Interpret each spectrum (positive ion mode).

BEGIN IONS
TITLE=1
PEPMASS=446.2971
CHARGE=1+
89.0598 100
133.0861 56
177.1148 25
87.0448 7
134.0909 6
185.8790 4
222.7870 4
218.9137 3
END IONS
Composition C19H44NO10+; not identified further. Likely class: Organooxygen compounds. Confidence 1.00. Retention 137 s.
Peaks:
- 87.0448 C4H7O2+
- 89.0598 C4H9O2+
- 133.0861 C6H13O3+
- 177.1148 C11H15NO+•

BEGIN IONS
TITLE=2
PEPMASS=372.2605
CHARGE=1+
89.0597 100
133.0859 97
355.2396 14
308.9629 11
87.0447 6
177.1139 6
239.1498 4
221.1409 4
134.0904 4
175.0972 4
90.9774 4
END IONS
Likely formula C16H34O8 ([M+NH4]+, ion C16H38NO8+). Confidence 0.97. Retention 137 s.
Peaks:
- 87.0447 C4H7O2+
- 89.0597 C4H9O2+
- 133.0859 C6H13O3+
- 239.1498 C10H23O6+
Possible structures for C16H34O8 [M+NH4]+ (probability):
- CCOCCOCCOCCOCCOCCOCCOCCO (0.30)
- something else (0.70)

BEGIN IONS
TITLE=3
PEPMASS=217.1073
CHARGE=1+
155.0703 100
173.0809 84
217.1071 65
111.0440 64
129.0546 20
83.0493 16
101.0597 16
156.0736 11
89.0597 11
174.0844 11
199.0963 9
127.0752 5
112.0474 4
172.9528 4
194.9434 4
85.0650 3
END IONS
Composition C10H17O5+; not identified further. Confidence 0.99. Retention 138 s.
Peaks:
- 83.0493 C5H7O+
- 89.0597 C4H9O2+
- 101.0597 C5H9O2+
- 111.0440 C6H7O2+
- 127.0752 C7H11O2+ loss of C3H6O3
- 129.0546 C6H9O3+ loss of C4H8O2
- 155.0703 C8H11O3+ loss of C2H6O2
- 173.0809 C8H13O4+ loss of C2H4O
- 199.0963 C10H15O4+ loss of H2O
- 217.1071 C10H17O5+ (precursor)

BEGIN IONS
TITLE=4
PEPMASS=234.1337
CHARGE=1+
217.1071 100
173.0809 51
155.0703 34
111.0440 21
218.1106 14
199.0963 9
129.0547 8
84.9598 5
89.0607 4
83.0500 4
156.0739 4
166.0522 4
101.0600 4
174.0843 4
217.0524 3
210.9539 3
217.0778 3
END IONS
Composition C10H20NO5+; not identified further. Confidence 1.00. Retention 141 s.
Peaks:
- 83.0500 C5H7O+
- 89.0607 C4H9O2+
- 111.0440 C6H7O2+
- 129.0547 C6H9O3+
- 155.0703 C8H11O3+ loss of C2H9NO2
- 173.0809 C8H13O4+ loss of C2H7NO
- 199.0963 C10H15O4+ loss of H2O + NH3
- 217.1071 C10H17O5+ loss of NH3

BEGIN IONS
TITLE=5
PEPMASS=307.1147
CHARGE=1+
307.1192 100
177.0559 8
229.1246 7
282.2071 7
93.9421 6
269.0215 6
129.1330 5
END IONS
Unassigned. Retention 141 s.

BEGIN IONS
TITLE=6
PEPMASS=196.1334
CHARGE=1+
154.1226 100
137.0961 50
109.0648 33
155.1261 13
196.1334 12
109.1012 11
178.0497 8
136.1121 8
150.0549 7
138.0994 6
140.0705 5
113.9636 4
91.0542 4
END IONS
Composition C11H18NO2+; not identified further. Confidence 1.00. Retention 142 s.
Peaks:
- 109.0648 C7H9O+ loss of C4H9NO
- 109.1012 C8H13+ loss of C3H5NO2
- 136.1121 C9H14N+ loss of C2H4O2
- 137.0961 C9H13O+ loss of C2H5NO
- 140.0705 C7H10NO2+ loss of C4H8
- 154.1226 C9H16NO+ loss of C2H2O
- 196.1334 C11H18NO2+ (precursor)

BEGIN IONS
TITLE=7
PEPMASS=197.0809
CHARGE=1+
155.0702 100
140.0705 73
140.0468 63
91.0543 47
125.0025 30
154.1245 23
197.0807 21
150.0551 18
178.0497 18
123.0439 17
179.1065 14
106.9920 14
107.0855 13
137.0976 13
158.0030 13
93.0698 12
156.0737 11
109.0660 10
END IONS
Likely formula C10H12O4 ([M+H]+, ion C10H13O4+). Confidence 0.94. Retention 146 s.
Peaks:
- 91.0543 C7H7+
- 93.0698 C7H9+
- 107.0855 C8H11+ loss of C2H2O4
- 123.0439 C7H7O2+ loss of C3H6O2
- 140.0468 C7H8O3+•
- 155.0702 C8H11O3+ loss of C2H2O
- 197.0807 C10H13O4+ (precursor)

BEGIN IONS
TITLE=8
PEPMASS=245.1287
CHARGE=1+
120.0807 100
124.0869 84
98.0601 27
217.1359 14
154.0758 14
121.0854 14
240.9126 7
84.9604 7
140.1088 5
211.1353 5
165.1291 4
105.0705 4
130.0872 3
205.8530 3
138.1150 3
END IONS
Unassigned. Retention 146 s.

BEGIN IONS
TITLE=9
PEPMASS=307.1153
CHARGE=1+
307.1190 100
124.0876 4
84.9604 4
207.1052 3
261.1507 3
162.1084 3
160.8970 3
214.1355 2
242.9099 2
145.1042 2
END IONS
No annotation. Retention 148 s.

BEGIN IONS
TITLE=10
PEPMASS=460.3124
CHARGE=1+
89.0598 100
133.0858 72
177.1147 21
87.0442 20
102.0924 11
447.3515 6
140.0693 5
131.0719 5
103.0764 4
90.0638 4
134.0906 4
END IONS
Composition C20H46NO10+; not identified further. Likely class: Organooxygen compounds. Confidence 0.99. Retention 149 s.
Peaks:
- 87.0442 C4H7O2+
- 89.0598 C4H9O2+
- 133.0858 C6H13O3+
- 177.1147 C11H15NO+•

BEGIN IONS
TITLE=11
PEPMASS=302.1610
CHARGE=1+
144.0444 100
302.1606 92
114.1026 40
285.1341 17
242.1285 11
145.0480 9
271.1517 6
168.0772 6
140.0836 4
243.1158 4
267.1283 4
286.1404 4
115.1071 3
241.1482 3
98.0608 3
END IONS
Likely formula C15H19N5O2 ([M+H]+, ion C15H20N5O2+). Confidence 0.99. Retention 151 s.
Peaks:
- 114.1026 C5H12N3+
- 144.0444 C9H6NO+
- 168.0772 C7H10N3O2+
- 242.1285 C14H16N3O+ loss of CH4N2O
- 285.1341 C15H17N4O2+ loss of NH3
- 302.1606 C15H20N5O2+ (precursor)
Possible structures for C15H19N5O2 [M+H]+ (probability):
- N=C(N)NCCCCNC(=O)C(=O)c1c[nH]c2ccccc12 (in silico) (0.19)
- something else (0.81)

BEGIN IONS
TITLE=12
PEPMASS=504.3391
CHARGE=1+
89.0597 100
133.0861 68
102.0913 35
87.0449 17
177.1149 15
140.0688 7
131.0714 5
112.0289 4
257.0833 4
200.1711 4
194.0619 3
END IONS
Composition C22H50NO11+; not identified further. Likely class: Organooxygen compounds. Confidence 0.97. Retention 155 s.
Peaks:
- 87.0449 C4H7O2+
- 89.0597 C4H9O2+
- 133.0861 C6H13O3+
- 177.1149 C11H15NO+•

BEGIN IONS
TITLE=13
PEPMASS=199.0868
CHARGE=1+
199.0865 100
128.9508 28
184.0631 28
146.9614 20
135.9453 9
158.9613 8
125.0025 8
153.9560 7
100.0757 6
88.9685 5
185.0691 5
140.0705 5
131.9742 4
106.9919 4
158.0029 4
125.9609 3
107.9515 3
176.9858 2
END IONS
Unknown. Retention 155 s.

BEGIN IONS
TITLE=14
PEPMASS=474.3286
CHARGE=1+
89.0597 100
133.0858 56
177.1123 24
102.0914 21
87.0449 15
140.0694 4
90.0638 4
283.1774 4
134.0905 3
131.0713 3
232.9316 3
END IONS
Composition C21H48NO10+; not identified further. Likely class: Organooxygen compounds. Confidence 0.98. Retention 162 s.
Peaks:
- 87.0449 C4H7O2+
- 89.0597 C4H9O2+
- 133.0858 C6H13O3+
- 177.1123 C8H17O4+

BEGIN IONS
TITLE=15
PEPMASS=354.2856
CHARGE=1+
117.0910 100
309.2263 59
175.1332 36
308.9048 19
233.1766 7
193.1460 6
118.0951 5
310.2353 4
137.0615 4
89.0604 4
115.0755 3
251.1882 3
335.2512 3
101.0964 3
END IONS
Likely formula C17H36O6 ([M+NH4]+, ion C17H40NO6+). Confidence 0.96. Retention 168 s.
Peaks:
- 117.0910 C6H13O2+
- 175.1332 C9H19O3+
- 309.2263 C15H33O6+ loss of C2H7N
Possible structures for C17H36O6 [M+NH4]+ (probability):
- CCOCC(C)OCC(C)OCC(C)OCC(C)OCC(C)O (0.43)
- CCOC(C)COC(C)COC(C)COC(C)COC(C)CO (0.11)
- CCOCCCOCCCOCCCOCCCOCCCO (in silico) (0.03)
- something else (0.43)

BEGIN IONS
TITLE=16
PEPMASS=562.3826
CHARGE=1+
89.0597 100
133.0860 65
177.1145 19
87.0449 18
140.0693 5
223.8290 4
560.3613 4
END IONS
Likely formula C25H52O12 ([M+NH4]+, ion C25H56NO12+). Confidence 0.97. Retention 172 s.
Peaks:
- 87.0449 C4H7O2+
- 89.0597 C4H9O2+
- 133.0860 C6H13O3+
- 177.1145 C11H15NO+•
Possible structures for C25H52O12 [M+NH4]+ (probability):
- CC(C)OCCOCCOCCOCCOCCOCCOCCOCCOCCOCCOCCO (0.06)
- CCOCCOCCOCCOCCOCCOCCOCCOCCOCCOCCOCCOC (0.05)
- CC(COCCOCCOCCOCCOCCO)OCC(C)OCC(C)OCCOCCOCCO (in silico) (0.04)
- something else (0.85)

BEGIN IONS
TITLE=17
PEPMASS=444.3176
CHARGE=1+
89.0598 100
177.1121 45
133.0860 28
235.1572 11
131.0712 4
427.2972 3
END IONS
Likely formula C20H42O9 ([M+NH4]+, ion C20H46NO9+). Confidence 0.99. Retention 172 s.
Peaks:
- 89.0598 C4H9O2+
- 131.0712 C6H11O3+
- 133.0860 C6H13O3+
- 177.1121 C8H17O4+
- 235.1572 C14H21NO2+•
Possible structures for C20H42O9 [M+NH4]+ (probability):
- CC(O)COC(C)COC(C)COC(C)COCCOCCOCCOCCO (in silico) (0.12)
- CC(CO)OCC(C)OCC(C)OCC(C)OCCOCCOCCOCCO (in silico) (0.09)
- something else (0.79)

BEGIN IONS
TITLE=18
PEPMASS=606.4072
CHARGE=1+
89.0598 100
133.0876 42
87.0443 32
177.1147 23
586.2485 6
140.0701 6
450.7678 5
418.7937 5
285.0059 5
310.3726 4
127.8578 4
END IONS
Composition C27H60NO13+; not identified further. Likely class: Organooxygen compounds. Confidence 0.99. Retention 174 s.
Peaks:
- 87.0443 C4H7O2+
- 89.0598 C4H9O2+
- 177.1147 C11H15NO+•

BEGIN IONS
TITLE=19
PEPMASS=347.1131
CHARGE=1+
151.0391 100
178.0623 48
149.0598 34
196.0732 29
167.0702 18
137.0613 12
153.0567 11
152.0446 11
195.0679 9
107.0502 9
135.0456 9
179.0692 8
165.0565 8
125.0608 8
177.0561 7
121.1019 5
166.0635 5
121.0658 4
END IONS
Likely formula C18H18O7 ([M+H]+, ion C18H19O7+). Confidence 0.93. Retention 179 s.
Peaks:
- 121.0658 C8H9O+
- 121.1019 C9H13+
- 149.0598 C9H9O2+
- 151.0391 C8H7O3+
- 167.0702 C9H11O3+
- 178.0623 C10H10O3+•
- 179.0692 C10H11O3+
- 196.0732 C10H12O4+•
Possible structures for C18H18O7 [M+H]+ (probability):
- COc1cc(C(=O)C(CO)Oc2ccc(C=O)cc2OC)ccc1O (in silico) (0.16)
- something else (0.84)

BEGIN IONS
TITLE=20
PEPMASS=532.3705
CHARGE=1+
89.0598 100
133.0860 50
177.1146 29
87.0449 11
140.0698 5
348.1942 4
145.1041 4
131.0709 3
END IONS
Composition C24H54NO11+; not identified further. Likely class: Organooxygen compounds. Confidence 0.97. Retention 181 s.
Peaks:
- 87.0449 C4H7O2+
- 89.0598 C4H9O2+
- 133.0860 C6H13O3+
- 177.1146 C11H15NO+•

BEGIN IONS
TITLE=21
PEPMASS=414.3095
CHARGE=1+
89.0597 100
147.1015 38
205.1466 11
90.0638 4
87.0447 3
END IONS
Likely formula C19H40O8 ([M+NH4]+, ion C19H44NO8+). Confidence 0.95. Retention 182 s.
Peaks:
- 89.0597 C4H9O2+
- 147.1015 C7H15O3+
- 205.1466 C13H19NO+•

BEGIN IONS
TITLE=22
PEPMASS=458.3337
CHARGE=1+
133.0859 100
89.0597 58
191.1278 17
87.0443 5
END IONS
Likely formula C21H44O9 ([M+NH4]+, ion C21H48NO9+). Confidence 0.96. Retention 186 s.
Peaks:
- 87.0443 C4H7O2+
- 89.0597 C4H9O2+
- 133.0859 C6H13O3+
- 191.1278 C9H19O4+
Possible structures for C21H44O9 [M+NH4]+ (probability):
- CC(CO)OCC(C)OCC(C)OCC(C)OCC(C)OCCOCCOCCO (in silico) (0.09)
- CC(O)COC(C)COC(C)COC(C)COC(C)COCCOCCOCCO (in silico) (0.04)
- something else (0.87)

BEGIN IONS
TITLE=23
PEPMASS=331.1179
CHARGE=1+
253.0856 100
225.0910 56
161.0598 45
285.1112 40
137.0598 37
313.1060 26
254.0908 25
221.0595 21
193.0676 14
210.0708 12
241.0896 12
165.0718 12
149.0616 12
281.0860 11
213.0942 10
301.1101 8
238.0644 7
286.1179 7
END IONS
Likely formula C18H18O6 ([M+H]+, ion C18H19O6+). Confidence 0.99. Retention 189 s.
Peaks:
- 137.0598 C8H9O2+
- 161.0598 C10H9O2+
- 221.0595 C15H9O2+
- 225.0910 C15H13O2+
- 253.0856 C16H13O3+ loss of C2H6O3
- 285.1112 C17H17O4+ loss of CH2O2
- 313.1060 C18H17O5+ loss of H2O
Possible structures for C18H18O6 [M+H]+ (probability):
- Ficusal, COc1cc(C2Oc3c(OC)cc(C=O)cc3C2CO)ccc1O (0.34)
- COc1cc(O)cc(C2Oc3c(OC)cc(C=O)cc3C2CO)c1 (0.05)
- 3,4-bis(4-hydroxy-3-methoxyphenyl)oxolan-2-one, COc1cc(C2COC(=O)C2c2ccc(O)c(OC)c2)ccc1O (0.05)
- something else (0.56)

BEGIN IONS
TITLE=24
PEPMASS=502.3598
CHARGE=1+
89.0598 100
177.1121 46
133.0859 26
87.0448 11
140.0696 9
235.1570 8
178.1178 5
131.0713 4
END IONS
Likely formula C23H48O10 ([M+NH4]+, ion C23H52NO10+). Confidence 0.91. Retention 191 s.
Peaks:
- 87.0448 C4H7O2+
- 89.0598 C4H9O2+
- 131.0713 C6H11O3+
- 133.0859 C6H13O3+
- 177.1121 C8H17O4+
Possible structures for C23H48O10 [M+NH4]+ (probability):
- CC(CO)OCC(C)OCC(C)OCC(C)OCC(C)OCCOCCOCCOCCO (in silico) (0.09)
- CC(O)COC(C)COC(C)COC(C)COC(C)COCCOCCOCCOCCO (in silico) (0.08)
- something else (0.83)

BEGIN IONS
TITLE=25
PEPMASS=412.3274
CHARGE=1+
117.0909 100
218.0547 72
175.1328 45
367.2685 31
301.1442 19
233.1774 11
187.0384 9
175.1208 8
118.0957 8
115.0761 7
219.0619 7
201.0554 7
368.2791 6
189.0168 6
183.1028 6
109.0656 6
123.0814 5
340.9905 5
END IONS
Likely formula C20H42O7 ([M+NH4]+, ion C20H46NO7+). Likely class: Organooxygen compounds. Confidence 0.92. Retention 191 s.
Peaks:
- 109.0656 C7H9O+
- 115.0761 C6H11O2+
- 117.0909 C6H13O2+
- 123.0814 C8H11O+
- 175.1328 C9H19O3+
- 367.2685 C18H39O7+ loss of C2H7N
Possible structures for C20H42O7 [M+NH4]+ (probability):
- CCOCC(C)OCC(C)OCC(C)OCC(C)OCC(C)OCC(C)O (0.36)
- CCOC(C)COC(C)COC(C)COC(C)COC(C)COC(C)CO (0.25)
- something else (0.39)

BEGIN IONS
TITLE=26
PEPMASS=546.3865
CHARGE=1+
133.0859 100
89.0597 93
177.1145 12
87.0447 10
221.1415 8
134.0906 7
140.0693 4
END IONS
Likely formula C25H52O11 ([M+NH4]+, ion C25H56NO11+). Confidence 0.96. Retention 193 s.
Peaks:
- 87.0447 C4H7O2+
- 89.0597 C4H9O2+
- 133.0859 C6H13O3+
- 177.1145 C11H15NO+•
Possible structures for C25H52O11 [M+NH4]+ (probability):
- CC(CO)OCC(C)OCC(C)OCC(C)OCC(C)OCCOCCOCCOCCOCCO (in silico) (0.11)
- CC(O)COC(C)COC(C)COC(C)COC(C)COCCOCCOCCOCCOCCO (in silico) (0.05)
- something else (0.84)

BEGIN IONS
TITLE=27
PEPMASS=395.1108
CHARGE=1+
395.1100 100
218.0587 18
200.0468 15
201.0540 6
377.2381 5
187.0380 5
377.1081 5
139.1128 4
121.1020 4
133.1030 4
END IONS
Likely formula C20H20O7 ([M+Na]+, ion C20H20NaO7+). Confidence 0.90. Retention 194 s.
Peaks:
- 121.1020 C9H13+
- 187.0380 C11H7O3+
- 200.0468 C12H8O3+•
- 201.0540 C12H9O3+
- 218.0587 C12H10O4+•
- 395.1100 C20H20NaO7+ (precursor)

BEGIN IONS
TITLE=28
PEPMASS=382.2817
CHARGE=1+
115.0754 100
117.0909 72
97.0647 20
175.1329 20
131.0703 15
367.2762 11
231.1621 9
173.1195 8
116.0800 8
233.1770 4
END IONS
Likely formula C18H36O7 ([M+NH4]+, ion C18H40NO7+). Confidence 0.97. Retention 195 s.
Peaks:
- 97.0647 C6H9O+
- 115.0754 C6H11O2+
- 117.0909 C6H13O2+
- 131.0703 C6H11O3+
- 175.1329 C9H19O3+
Possible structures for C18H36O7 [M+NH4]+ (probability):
- CC(O)COC(C)COC(C)COC(C)COC(C)COCC1CO1 (in silico) (0.07)
- CC(O)COC(C)COCC(C)OCC(C)OCC1COC(C)(C)O1 (0.04)
- CC(=O)COCC(C)OCC(C)OCC(C)OCC(C)OCC(C)O (in silico) (0.03)
- something else (0.86)

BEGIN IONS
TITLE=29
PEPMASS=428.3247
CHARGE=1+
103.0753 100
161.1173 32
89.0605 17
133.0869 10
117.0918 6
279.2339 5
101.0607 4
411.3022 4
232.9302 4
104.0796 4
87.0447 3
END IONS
Likely formula C20H42O8 ([M+NH4]+, ion C20H46NO8+). Confidence 0.94. Retention 197 s.
Peaks:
- 89.0605 C4H9O2+
- 101.0607 C5H9O2+
- 103.0753 C5H11O2+
- 117.0918 C6H13O2+
- 133.0869 C6H13O3+
- 161.1173 C8H17O3+

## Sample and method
Source: Zea mays with Bacillus subtilis
MS platform: Q-Exactive
Preparation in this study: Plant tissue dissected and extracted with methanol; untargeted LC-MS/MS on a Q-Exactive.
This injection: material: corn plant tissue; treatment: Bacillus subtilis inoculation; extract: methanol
Data set: Corn-Bacillus Interaction V
